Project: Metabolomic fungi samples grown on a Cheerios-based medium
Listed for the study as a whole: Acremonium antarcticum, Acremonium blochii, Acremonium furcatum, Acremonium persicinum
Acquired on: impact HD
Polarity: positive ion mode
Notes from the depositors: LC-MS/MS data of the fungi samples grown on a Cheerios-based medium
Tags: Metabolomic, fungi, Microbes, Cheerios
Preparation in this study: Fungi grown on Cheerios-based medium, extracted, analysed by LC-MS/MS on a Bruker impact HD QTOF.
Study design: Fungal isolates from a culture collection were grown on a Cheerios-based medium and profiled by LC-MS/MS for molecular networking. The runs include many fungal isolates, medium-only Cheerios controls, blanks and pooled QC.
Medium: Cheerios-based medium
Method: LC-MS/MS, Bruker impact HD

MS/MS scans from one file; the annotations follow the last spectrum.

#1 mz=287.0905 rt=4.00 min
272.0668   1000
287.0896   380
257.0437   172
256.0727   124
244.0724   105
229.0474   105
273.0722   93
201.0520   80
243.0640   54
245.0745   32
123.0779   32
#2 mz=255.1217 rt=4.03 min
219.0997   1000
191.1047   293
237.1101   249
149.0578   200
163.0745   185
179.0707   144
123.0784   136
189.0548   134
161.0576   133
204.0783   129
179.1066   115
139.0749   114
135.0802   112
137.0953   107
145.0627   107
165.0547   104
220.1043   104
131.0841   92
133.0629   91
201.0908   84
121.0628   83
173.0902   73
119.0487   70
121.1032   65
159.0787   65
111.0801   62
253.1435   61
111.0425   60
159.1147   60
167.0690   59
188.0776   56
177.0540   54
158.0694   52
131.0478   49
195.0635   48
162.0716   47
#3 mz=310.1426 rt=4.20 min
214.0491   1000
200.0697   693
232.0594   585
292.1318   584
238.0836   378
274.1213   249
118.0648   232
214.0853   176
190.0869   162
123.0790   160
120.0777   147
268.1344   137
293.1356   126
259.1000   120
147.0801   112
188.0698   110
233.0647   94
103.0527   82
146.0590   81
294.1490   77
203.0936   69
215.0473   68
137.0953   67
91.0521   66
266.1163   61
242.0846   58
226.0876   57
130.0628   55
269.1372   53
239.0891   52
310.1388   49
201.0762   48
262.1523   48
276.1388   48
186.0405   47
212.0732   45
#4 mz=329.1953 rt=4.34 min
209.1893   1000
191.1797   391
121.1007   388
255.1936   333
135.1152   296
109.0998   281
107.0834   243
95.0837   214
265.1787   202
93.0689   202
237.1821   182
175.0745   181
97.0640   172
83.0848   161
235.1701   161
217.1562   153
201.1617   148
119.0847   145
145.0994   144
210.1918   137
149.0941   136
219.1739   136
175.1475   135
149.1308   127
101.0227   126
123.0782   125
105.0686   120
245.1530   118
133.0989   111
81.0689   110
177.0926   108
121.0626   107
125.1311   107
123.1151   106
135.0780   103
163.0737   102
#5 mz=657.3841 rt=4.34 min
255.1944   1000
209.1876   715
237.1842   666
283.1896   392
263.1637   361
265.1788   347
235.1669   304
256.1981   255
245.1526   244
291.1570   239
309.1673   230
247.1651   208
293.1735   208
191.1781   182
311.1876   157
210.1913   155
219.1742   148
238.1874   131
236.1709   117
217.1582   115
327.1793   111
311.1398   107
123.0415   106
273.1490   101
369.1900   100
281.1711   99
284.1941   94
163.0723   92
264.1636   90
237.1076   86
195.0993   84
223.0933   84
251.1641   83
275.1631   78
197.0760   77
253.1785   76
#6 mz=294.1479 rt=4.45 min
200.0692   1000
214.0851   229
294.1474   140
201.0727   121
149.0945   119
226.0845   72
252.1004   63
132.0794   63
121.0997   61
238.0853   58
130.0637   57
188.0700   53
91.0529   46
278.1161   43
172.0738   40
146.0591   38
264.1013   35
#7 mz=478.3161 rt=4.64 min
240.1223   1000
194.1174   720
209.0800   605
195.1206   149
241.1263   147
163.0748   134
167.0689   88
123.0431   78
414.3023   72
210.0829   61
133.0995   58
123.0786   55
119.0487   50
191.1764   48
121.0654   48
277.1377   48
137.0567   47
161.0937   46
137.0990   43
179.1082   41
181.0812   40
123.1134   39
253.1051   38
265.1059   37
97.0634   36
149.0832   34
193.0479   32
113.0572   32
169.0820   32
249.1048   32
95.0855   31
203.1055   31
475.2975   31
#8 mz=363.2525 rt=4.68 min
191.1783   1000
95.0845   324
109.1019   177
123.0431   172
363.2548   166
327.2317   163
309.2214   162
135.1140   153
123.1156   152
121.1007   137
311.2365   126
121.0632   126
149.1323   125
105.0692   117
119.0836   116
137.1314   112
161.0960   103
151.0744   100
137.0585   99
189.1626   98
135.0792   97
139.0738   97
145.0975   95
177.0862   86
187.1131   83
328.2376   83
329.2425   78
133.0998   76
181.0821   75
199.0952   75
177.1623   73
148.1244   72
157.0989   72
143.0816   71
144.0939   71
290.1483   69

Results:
1 (287.0905): Composition C16H15O5+; not identified further.
2 (255.1217): Formula C13H18O5, ion [M+H]+. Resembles Phomalone (CCCC(=O)c1c(OC)cc(O)c(CCO)c1O) but not peak for peak; possibly an isomer.
3 (310.1426): Peaks explained: 292.1318 C19H18NO2+, 274.1213 C19H16NO+, 238.0836 C15H12NO2+, 214.0491 C12H8NO3+, 200.0697 C12H10NO2+, 118.0648 C8H8N+. Composition C19H20NO3+; not identified further. Likely class: Pyridines and derivatives. Estimated probability 1.00.
4 (329.1953): CCCCCCCCCCC(C(=O)O)C1(C(=O)O)CCC(=O)O1 or a close isomer (C17H28O6, [M+H]+).
Candidates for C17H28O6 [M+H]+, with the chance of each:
CCCCCCCCCCC(C(=O)O)C1(C(=O)O)CCC(=O)O1 90%
other 10%
5 (657.3841): Fragments: 283.1896 C16H27O4+, 255.1944 C15H27O3+, 237.1842 C15H25O2+, 209.1876 C14H25O+. Composition C34H57O12+; not identified further. Estimated probability 0.95.
Candidates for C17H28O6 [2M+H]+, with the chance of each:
CCCCCCCCCCC(C(=O)O)C1(C(=O)O)CCC(=O)O1 30%
2,16-dioxoheptadecanedioic acid, O=C(O)C(=O)CCCCCCCCCCCCCC(=O)C(=O)O 5%
other 65%
6 (294.1479): Ion C19H20NO2+, likely [M+H]+ of C19H19NO2; structure open. Likely class: Pyridines and derivatives.
Candidates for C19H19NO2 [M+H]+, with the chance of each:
Citridone A, CC1=CC2(C)Oc3c(-c4ccccc4)c[nH]c(=O)c3C2C1C 13%
tersone E, CC1=CC2(C)Oc3ncc(-c4ccccc4)c(O)c3C2C1C 7%
other 80%
7 (478.3161): Fragment formulas: 240.1223 C12H18NO4+, 209.0800 C11H13O4+. Ion C27H44NO6+, likely [M+H]+ of C27H43NO6; structure open. Likely class: Macrolide lactams. Estimated probability 0.96.
Candidates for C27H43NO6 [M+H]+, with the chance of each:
CCCC(O)CC1CCC(C)CCCCC(=O)N(C)C(Cc2ccc(OCCO)cc2)C(=O)O1 49%
other 51%
8 (363.2525): Fragments: 191.1783 C14H23+, 95.0845 C7H11+. Composition C22H35O4+; not identified further. Estimated probability 0.97.
Candidates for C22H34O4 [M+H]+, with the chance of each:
C=C1CCC2C(C)(C)CCCC2(C)C1CC=C(CC(=O)OC)C(=O)OC 11%
Epoxypholamin D, (rel)-, C=C1C(O)C(O)C2(CC3C(C)=CCC4C(C)(C)CCCC34C)OC2C1O 9%
other 80%
